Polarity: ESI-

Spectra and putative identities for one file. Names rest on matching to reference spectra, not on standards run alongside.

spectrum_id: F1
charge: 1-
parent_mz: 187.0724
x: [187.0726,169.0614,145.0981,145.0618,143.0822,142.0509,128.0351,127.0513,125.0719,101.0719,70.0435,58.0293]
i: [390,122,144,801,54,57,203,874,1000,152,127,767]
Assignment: [M-H]- of Aceglutamide (C7H12N2O4); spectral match. CC(=O)NC(CCC(N)=O)C(=O)O Isomers are not excluded. Belongs to Organic acids and derivatives / Carboxylic acids and derivatives.
Peaks: m/z 187.0726 precursor; m/z 169.0614 C7H9N2O3- (H2O lost); m/z 145.0618 C5H9N2O3- (C2H2O lost); m/z 143.0822 C6H11N2O2- (CO2 lost); m/z 128.0351 C5H6NO3- (C2H5NO lost); m/z 127.0513 C5H7N2O2- (C2H4O2 lost); m/z 125.0719 C6H9N2O- (CH2O3 lost); m/z 101.0719 C4H9N2O- (C3H2O3 lost); m/z 58.0293 C2H4NO-

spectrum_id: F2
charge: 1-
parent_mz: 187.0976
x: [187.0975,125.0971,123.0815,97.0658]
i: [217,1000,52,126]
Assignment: [M-H]-, C9H16O4, O=C(O)CCCCCCCC(=O)O, Azelaic acid [level 2] In shorthand, FA 9:1;O2. Compound class: Lipids and lipid-like molecules / Fatty Acyls.
Peaks: m/z 187.0975 precursor; m/z 125.0971 C8H13O- (CH2O3 lost); m/z 123.0815 C8H11O- (CH2O2 + H2O lost); m/z 97.0658 C6H9O- (C3H6O3 lost)

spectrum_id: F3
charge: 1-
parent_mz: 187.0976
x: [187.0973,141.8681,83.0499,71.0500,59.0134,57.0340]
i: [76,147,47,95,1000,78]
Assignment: Likely formula C9H16O4 ([M-H]-, ion C9H15O4-). (p = 0.97).
Peaks: m/z 187.0973 precursor; m/z 83.0499 C5H7O-; m/z 71.0500 C4H7O-; m/z 59.0134 C2H3O2-; m/z 57.0340 C3H5O-

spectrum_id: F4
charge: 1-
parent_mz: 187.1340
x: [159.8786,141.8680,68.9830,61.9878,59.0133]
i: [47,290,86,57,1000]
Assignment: Ion formula C10H19O3-; adduct and structure open. (p = 0.92).
Peaks: m/z 59.0133 C2H3O2-

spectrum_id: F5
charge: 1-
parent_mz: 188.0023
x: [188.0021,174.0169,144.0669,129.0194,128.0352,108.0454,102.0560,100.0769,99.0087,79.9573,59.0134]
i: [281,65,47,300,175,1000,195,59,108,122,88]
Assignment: Likely formula C6H7NO4S ([M-H]-, ion C6H6NO4S-). (p = 0.99).
Structure candidates for C6H7NO4S [M-H]-, most likely first: (3-aminophenyl) hydrogen sulfate, Nc1cccc(OS(=O)(=O)O)c1, p=8%; Cc1ccc(OS(=O)(=O)O)cn1 (in silico), p=5%; something else, p=87%
Peaks: m/z 188.0021 precursor; m/z 129.0194 C5H5O4- (CHNS lost); m/z 128.0352 C5H6NO3- (COS lost); m/z 108.0454 C6H6NO- (SO3 lost); m/z 99.0087 C4H3O3- (C2H3NOS lost); m/z 59.0134 C2H3O2-

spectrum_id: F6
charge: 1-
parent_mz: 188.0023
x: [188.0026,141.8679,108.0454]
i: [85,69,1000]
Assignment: Likely formula C6H7NO4S ([M-H]-, ion C6H6NO4S-). (p = 0.98).
Structure candidates for C6H7NO4S [M-H]-, most likely first: (3-aminophenyl) hydrogen sulfate, Nc1cccc(OS(=O)(=O)O)c1, p=6%; Cc1ccc(OS(=O)(=O)O)cn1 (in silico), p=4%; 4-aminophenyl hydrogen sulfate, Nc1ccc(OS(=O)(=O)O)cc1, p=4%; something else, p=86%
Peaks: m/z 188.0026 precursor; m/z 108.0454 C6H6NO- (SO3 lost)

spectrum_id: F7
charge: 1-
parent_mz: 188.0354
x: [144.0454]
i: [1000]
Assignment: Likely formula C10H7NO3 ([M-H]-, ion C10H6NO3-). (p = 0.96).
Structure candidates for C10H7NO3 [M-H]-, most likely first: Kynurenic acid, O=C(O)c1cc(=O)c2ccccc2[nH]1, p=17%; alpha-cyano-4-hydroxycinnamic acid, N#CC(=Cc1ccc(O)cc1)C(=O)O, p=6%; 2-cyano-3-(3-hydroxyphenyl)-2-propenoic acid, N#CC(=Cc1cccc(O)c1)C(=O)O, p=3%; something else, p=74%
Peaks: m/z 144.0454 C9H6NO- (CO2 lost)

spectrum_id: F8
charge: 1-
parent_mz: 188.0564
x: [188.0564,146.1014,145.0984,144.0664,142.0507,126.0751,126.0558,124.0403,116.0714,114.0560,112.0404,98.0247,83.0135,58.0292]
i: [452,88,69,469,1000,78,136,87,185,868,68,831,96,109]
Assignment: Ion formula C7H10NO5-; adduct and structure open. (p = 0.99).
Peaks: m/z 188.0564 precursor; m/z 144.0664 C6H10NO3- (CO2 lost); m/z 142.0507 C6H8NO3- (CH2O2 lost); m/z 126.0558 C6H8NO2- (CH2O3 lost); m/z 124.0403 C6H6NO2- (CH2O2 + H2O lost); m/z 116.0714 C5H10NO2- (C2O3 lost); m/z 114.0560 C5H8NO2- (C2H2O3 lost); m/z 112.0404 C5H6NO2- (C2H4O3 lost); m/z 98.0247 C4H4NO2- (C3H6O3 lost); m/z 83.0135 C4H3O2-; m/z 58.0292 C2H4NO-

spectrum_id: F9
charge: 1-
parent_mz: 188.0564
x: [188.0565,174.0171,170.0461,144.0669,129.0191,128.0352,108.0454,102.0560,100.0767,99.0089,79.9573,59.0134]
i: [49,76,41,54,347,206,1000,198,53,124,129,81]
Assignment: Ion formula C7H10NO5-; adduct and structure open. Likely class: Carboxylic acids and derivatives. (p = 1.00).
Peaks: m/z 188.0565 precursor; m/z 170.0461 C7H8NO4- (H2O lost); m/z 144.0669 C6H10NO3- (CO2 lost); m/z 129.0191 C5H5O4- (C2H5NO lost); m/z 128.0352 C5H6NO3- (C2H4O2 lost); m/z 108.0454 C6H6NO- (CH4O4 lost); m/z 102.0560 C4H8NO2- (C3H2O3 lost); m/z 100.0767 C5H10NO- (C2O4 lost); m/z 99.0089 C4H3O3- (C3H7NO2 lost); m/z 59.0134 C2H3O2-

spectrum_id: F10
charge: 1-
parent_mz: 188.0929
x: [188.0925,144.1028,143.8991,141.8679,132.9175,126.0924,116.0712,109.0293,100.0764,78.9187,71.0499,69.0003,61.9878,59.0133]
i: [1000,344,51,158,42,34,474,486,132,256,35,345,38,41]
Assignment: Ion formula C8H14NO4-; adduct and structure open. Likely class: Carboxylic acids and derivatives. (p = 0.99).
Peaks: m/z 188.0925 precursor; m/z 144.1028 C7H14NO2- (CO2 lost); m/z 126.0924 C7H12NO- (CH2O3 lost); m/z 116.0712 C5H10NO2- (C3H4O2 lost); m/z 109.0293 C6H5O2- (C2H9NO2 lost); m/z 100.0764 C5H10NO- (C3H4O3 lost); m/z 71.0499 C4H7O-; m/z 59.0133 C2H3O2-

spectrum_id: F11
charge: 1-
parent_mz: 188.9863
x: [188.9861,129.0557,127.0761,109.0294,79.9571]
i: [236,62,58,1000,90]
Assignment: Likely formula C6H6O5S ([M-H]-, ion C6H5O5S-). (p = 0.98).
Structure candidates for C6H6O5S [M-H]-, most likely first: Pyrocatechol sulfate, O=S(=O)(O)Oc1ccccc1O, p=13%; resorcinol sulfate, O=S(=O)(O)Oc1cccc(O)c1, p=8%; Quinol sulfate, O=S(=O)(O)Oc1ccc(O)cc1, p=4%; something else, p=75%
Peaks: m/z 188.9861 precursor; m/z 109.0294 C6H5O2- (SO3 lost)

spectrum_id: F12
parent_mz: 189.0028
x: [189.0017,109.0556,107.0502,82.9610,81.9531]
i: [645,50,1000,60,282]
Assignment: Unknown.
